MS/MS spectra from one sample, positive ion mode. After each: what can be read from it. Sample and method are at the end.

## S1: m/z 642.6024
(341.3083, 23) <C24H39N+•>,
(369.3356, 4) <C23H45O3+>,
(512.3883, 3),
(607.5688, 100) <C39H75O4+ loss of H2O + NH3>,
(642.6096, 12) <precursor>
Annotation?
The ion is C39H80NO5+. Class: Glycerolipids. RT 536 s.

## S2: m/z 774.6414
(184.0734, 17) <C5H15NO4P+>,
(335.2238, 1),
(353.1901, 1),
(369.3524, 12) <C27H45+>,
(477.3610, 1),
(703.5556, 1),
(721.5265, 1),
(757.5994, 1),
(774.6365, 100) <precursor>
Which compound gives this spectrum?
Lipid PC O-36:1 (C44H88NO7P, [M+H]+); chains and positions are not fixed. RT 464 s.

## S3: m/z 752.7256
(369.3507, 100) <C27H45+>,
(752.7239, 32) <precursor>
Which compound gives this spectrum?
cholesteryl ester; CE 24:1; C51H90O2; [M+NH4]+. RT 727 s.

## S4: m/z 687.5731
(147.1184, 3),
(161.1326, 3),
(243.2099, 3),
(257.2319, 2),
(287.2727, 2),
(301.2158, 6) <C20H29O2+>,
(319.2269, 6) <C20H31O3+>,
(367.3342, 3),
(369.3513, 100) <C27H45+>,
(370.3574, 3),
(383.3336, 4),
(652.5303, 2),
(669.5591, 29) <C47H73O2+ loss of H2O>,
(669.5963, 3),
(687.5690, 50) <precursor>
Which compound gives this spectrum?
Likely formula C47H74O3 ([M+H]+, ion C47H75O3+). Class: Steroids and steroid derivatives. RT 462 s.

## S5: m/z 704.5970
(147.1163, 2),
(161.1321, 3),
(243.2101, 2),
(301.2151, 5) <C20H29O2+>,
(319.2271, 36) <C20H31O3+>,
(369.3515, 100) <C27H45+>,
(687.5691, 39) <C47H75O3+ loss of NH3>,
(704.5907, 10) <precursor>
Best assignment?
The ion is C47H78NO3+. Class: Steroids and steroid derivatives. RT 567 s.

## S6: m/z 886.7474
(259.2048, 4) <C18H27O+>,
(313.2731, 2),
(549.4875, 19) <C35H65O4+>,
(551.5026, 3),
(569.4547, 3),
(571.4716, 3),
(573.4860, 2),
(575.5010, 18) <C37H67O4+>,
(577.5154, 10),
(587.4619, 3),
(589.4809, 5) <C37H65O5+>,
(595.4710, 12),
(613.4778, 5),
(615.4974, 4) <C39H67O5+>,
(833.7025, 3),
(851.7106, 100) <C55H95O6+ loss of H2O + NH3>,
(869.7140, 19),
(886.7448, 77) <precursor>
Which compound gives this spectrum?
Best ion formula, uncertain: C55H100NO7+. RT 544 s.

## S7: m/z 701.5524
(135.1163, 1),
(147.1164, 1) <C11H15+>,
(161.1327, 2) <C12H17+>,
(165.1630, 1),
(175.1493, 1),
(219.2074, 1),
(233.2294, 1),
(243.2113, 1),
(257.2294, 1),
(259.2439, 1),
(287.2722, 1),
(297.1875, 1),
(315.1982, 3),
(332.2180, 1),
(333.2061, 16) <C20H29O4+>,
(367.3370, 1),
(369.3519, 33) <C27H45+>,
(370.3587, 4) <C27H46+•>,
(383.3701, 2),
(683.5429, 2) <C47H71O3+ loss of H2O>,
(701.5545, 100) <precursor>
Annotation?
The ion is C47H73O4+. Class: Steroids and steroid derivatives. RT 500 s.

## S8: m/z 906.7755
(277.2160, 4) <C18H29O2+>,
(313.2747, 1),
(467.3741, 1),
(491.3728, 10) <C30H51O5+>,
(493.3912, 1),
(507.4030, 2) <C31H55O5+>,
(517.4236, 1),
(533.4163, 1),
(577.5171, 27) <C37H69O4+>,
(587.5024, 1),
(589.4808, 26) <C37H65O5+>,
(615.4972, 37),
(747.6119, 26) <C46H83O7+>,
(757.6282, 1),
(771.6506, 1),
(788.6732, 1),
(853.7187, 9),
(871.7380, 39) <C55H99O7+ loss of H2O + NH3>,
(888.7635, 1),
(889.6981, 1),
(906.7748, 100) <precursor>
Identity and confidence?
The ion is C55H104NO8+. Class: Glycerolipids. RT 529 s.

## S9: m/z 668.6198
(313.2730, 6) <C19H37O3+>,
(341.3063, 5) <C21H41O3+>,
(367.3202, 7) <C23H43O3+>,
(369.3465, 10),
(370.3521, 3),
(371.3575, 5),
(395.3496, 10),
(633.5797, 100) <C41H77O4+ loss of H2O + NH3>,
(651.5758, 3),
(651.6133, 3),
(668.6140, 19) <precursor>
What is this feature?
Likely formula C41H78O5 ([M+NH4]+, ion C41H82NO5+). Class: Glycerolipids. RT 536 s.

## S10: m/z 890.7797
(261.2201, 1),
(279.2304, 1),
(339.2859, 1),
(369.3463, 1),
(369.3654, 1),
(491.3696, 1),
(573.4861, 2) <C37H65O4+>,
(577.5180, 29) <C37H69O4+>,
(589.4874, 1),
(591.4568, 1),
(591.4958, 17) <C37H67O5+>,
(599.5064, 1),
(603.5520, 1),
(605.5638, 1),
(617.5145, 34) <C39H69O5+>,
(837.7425, 1),
(855.7429, 4) <C55H99O6+ loss of H2O + NH3>,
(855.7724, 2),
(855.8102, 1),
(873.7471, 15),
(890.7762, 100) <precursor>
Which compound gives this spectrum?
The ion is C55H104NO7+. Class: Glycerolipids. RT 588 s.

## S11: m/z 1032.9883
(369.3564, 1),
(565.5207, 1),
(621.5791, 7) <C40H77O4+>,
(633.5758, 2),
(647.5961, 4) <C42H79O4+>,
(649.6135, 12) <C42H81O4+>,
(661.6145, 8) <C43H81O4+>,
(675.6215, 1),
(677.6401, 2),
(689.6439, 7) <C45H85O4+>,
(703.6550, 1),
(705.6751, 3) <C46H89O4+>,
(731.6821, 2) <C47H89NO4+•>,
(733.7067, 2) <C48H93O4+>,
(745.6981, 2) <C48H91NO4+•>,
(759.7217, 11) <C50H95O4+>,
(773.7264, 2) <C50H95NO4+•>,
(773.7526, 1),
(983.7826, 1),
(999.7949, 2),
(1015.9780, 1),
(1032.9868, 100) <precursor>
Identity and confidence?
The ion is C66H130NO6+. Class: Glycerolipids. RT 740 s.

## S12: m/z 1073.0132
(605.5463, 1),
(633.5829, 1),
(661.6082, 20),
(687.6295, 2) <C45H83O4+>,
(689.6428, 21) <C45H85O4+>,
(715.6572, 1) <C47H87O4+>,
(717.6731, 1) <C47H89O4+>,
(745.7066, 2) <C49H93O4+>,
(771.7205, 2) <C51H95O4+>,
(773.7347, 3) <C51H97O4+>,
(799.7512, 12) <C53H99O4+>,
(1055.9956, 2) <C69H131O6+ loss of NH3>,
(1069.5701, 1),
(1073.0195, 100) <precursor>
Which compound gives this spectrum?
Best ion formula, uncertain: C69H134NO6+. RT 755 s.

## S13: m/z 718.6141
(135.1157, 3),
(147.1172, 4),
(159.1177, 2),
(161.1321, 5) <C12H17+>,
(175.1470, 4),
(189.1631, 2),
(203.1780, 4),
(255.2087, 2),
(257.2257, 4),
(283.2425, 2),
(285.2542, 2),
(297.2570, 9) <C22H33+>,
(301.2163, 3),
(303.2316, 8) <C20H31O2+>,
(311.2727, 4),
(369.3503, 17) <C27H45+>,
(379.3347, 5) <C28H43+>,
(381.3508, 100) <C28H45+>,
(383.3678, 27) <C28H47+>,
(683.5739, 40) <C48H75O2+ loss of H2O + NH3>,
(701.5422, 3),
(718.6037, 43)
What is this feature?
Likely formula C48H76O3 ([M+NH4]+, ion C48H80NO3+). Class: Steroids and steroid derivatives. RT 546 s.

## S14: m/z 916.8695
(203.1083, 5),
(369.3624, 4),
(473.4059, 7),
(529.4633, 8),
(575.4874, 10),
(589.5530, 8) <C39H73O3+>,
(591.5709, 5) <C39H75O3+>,
(593.5781, 5),
(601.4946, 6),
(612.8647, 7),
(617.5850, 24) <C41H77O3+>,
(619.5995, 62) <C41H79O3+>,
(635.5850, 9),
(643.6024, 24) <C43H79O3+>,
(645.6116, 4),
(645.6277, 4),
(752.6027, 6),
(821.4746, 4),
(881.5488, 4),
(881.9134, 4),
(899.8451, 22) <C59H111O5+ loss of NH3>,
(916.8648, 100) <precursor>
What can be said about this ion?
Likely formula C59H110O5 ([M+NH4]+, ion C59H114NO5+). Class: Glycerolipids. RT 679 s.

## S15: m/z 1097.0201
(601.5181, 1),
(629.5500, 1) <C41H73O4+>,
(685.6118, 14) <C45H81O4+>,
(713.6431, 14) <C47H85O4+>,
(769.7088, 1) <C51H93O4+>,
(797.7375, 1) <C53H97O4+>,
(799.7520, 12) <C53H99O4+>,
(1079.9896, 4) <C71H131O6+ loss of NH3>,
(1097.0176, 100) <precursor>
Best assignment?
Likely formula C71H130O6 ([M+NH4]+, ion C71H134NO6+). Class: Glycerolipids. RT 739 s.

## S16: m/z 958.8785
(263.2372, 1),
(573.4904, 1),
(575.5023, 19) <C37H67O4+>,
(601.5156, 4),
(603.5328, 5) <C39H71O4+>,
(629.5536, 2) <C41H73O4+>,
(631.5629, 5) <C41H75O4+>,
(657.5790, 4) <C43H77O4+>,
(659.5945, 8) <C43H79O4+>,
(661.6124, 27) <C43H81O4+>,
(685.6116, 20) <C45H81O4+>,
(687.6296, 2) <C45H83O4+>,
(941.8464, 6),
(955.7929, 1),
(958.8777, 100) <precursor>
What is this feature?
The ion is C61H116NO6+. Class: Glycerolipids. RT 669 s.

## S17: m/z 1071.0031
(659.5970, 7) <C43H79O4+>,
(661.6129, 1),
(687.6261, 27) <C45H83O4+>,
(715.6588, 6) <C47H87O4+>,
(743.6893, 7) <C49H91O4+>,
(771.7215, 12) <C51H95O4+>,
(773.7300, 1),
(799.7559, 1),
(1053.9816, 2) <C69H129O6+ loss of NH3>,
(1067.5873, 1),
(1071.0006, 100) <precursor>
Annotation?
Best ion formula, uncertain: C69H132NO6+. RT 730 s.

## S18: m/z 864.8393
(509.4746, 2),
(537.5243, 13) <C35H69O3+>,
(549.4926, 4),
(549.5139, 2),
(563.5387, 32) <C37H71O3+>,
(565.5552, 88) <C37H73O3+>,
(577.5062, 3),
(577.5225, 4),
(577.5551, 3),
(579.5326, 6) <C37H71O4+>,
(591.5726, 92) <C39H75O3+>,
(593.5828, 23),
(605.5469, 8),
(619.5991, 7),
(846.8648, 3),
(847.8017, 20),
(847.8388, 2),
(864.8329, 100) <precursor>
Which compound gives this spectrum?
The ion is C55H110NO5+. Class: Glycerolipids. RT 675 s.

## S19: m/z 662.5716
(59.0711, 1),
(117.0685, 2),
(133.1009, 2),
(147.1194, 4),
(175.1454, 4),
(203.1824, 2),
(259.2374, 5),
(267.2711, 4),
(269.2257, 9) <C20H29+>,
(287.2347, 11),
(341.3082, 48) <C24H39N+•>,
(361.2719, 7) <C23H37O3+>,
(361.2865, 3),
(369.3484, 12),
(370.3453, 2),
(627.5330, 71) <C41H71O4+ loss of H2O + NH3>,
(645.5488, 42) <C41H73O5+ loss of NH3>,
(662.5656, 100) <precursor>
Identity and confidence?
Precursor ion composition C41H76NO5+; no structure assigned. RT 490 s.

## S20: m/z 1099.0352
(631.5615, 1),
(659.5974, 1) <C43H79O4+>,
(687.6277, 17) <C45H83O4+>,
(713.6409, 1) <C47H85O4+>,
(715.6565, 17) <C47H87O4+>,
(743.6877, 1) <C49H91O4+>,
(771.7216, 3) <C51H95O4+>,
(799.7523, 13) <C53H99O4+>,
(801.7645, 1),
(827.7781, 1),
(1082.0057, 2) <C71H133O6+ loss of NH3>,
(1099.0337, 100) <precursor>
Identity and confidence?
Likely formula C71H132O6 ([M+NH4]+, ion C71H136NO6+). Class: Glycerolipids. RT 757 s.

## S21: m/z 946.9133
(369.3462, 3),
(563.5334, 4),
(577.5192, 9) <C37H69O4+>,
(591.5700, 3) <C39H75O3+>,
(605.5454, 5),
(619.6005, 19) <C41H79O3+>,
(645.6082, 6),
(645.6298, 2),
(647.6357, 76) <C43H83O3+>,
(649.6296, 2),
(649.6529, 3) <C43H85O3+>,
(661.6155, 2),
(673.6502, 58) <C45H85O3+>,
(675.6478, 5),
(687.6202, 2),
(701.6813, 2),
(911.9438, 2),
(929.8882, 24) <C61H117O5+ loss of NH3>,
(929.9603, 2),
(946.9174, 100) <precursor>
What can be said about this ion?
Likely formula C61H116O5 ([M+NH4]+, ion C61H120NO5+). Class: Glycerolipids. RT 708 s.

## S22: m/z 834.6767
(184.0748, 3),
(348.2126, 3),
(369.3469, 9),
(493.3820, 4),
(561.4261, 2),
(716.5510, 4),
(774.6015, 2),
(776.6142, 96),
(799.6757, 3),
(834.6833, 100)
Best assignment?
Lipid HexCer 42:1;O2 (C48H93NO8, [M+Na]+); chains and positions are not fixed. Another ion of the same compound would help confirm this. RT 509 s.

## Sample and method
Species: Rattus norvegicus
Study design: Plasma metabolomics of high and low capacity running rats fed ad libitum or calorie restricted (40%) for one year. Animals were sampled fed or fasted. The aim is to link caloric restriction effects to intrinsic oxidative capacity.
Treatment: caloric restriction 40%
Feeding state: Fast
Genotype: low capacity runner
Time: 52 weeks of diet
Method: reversed phase LC-QTOF
Material: plasma
Study: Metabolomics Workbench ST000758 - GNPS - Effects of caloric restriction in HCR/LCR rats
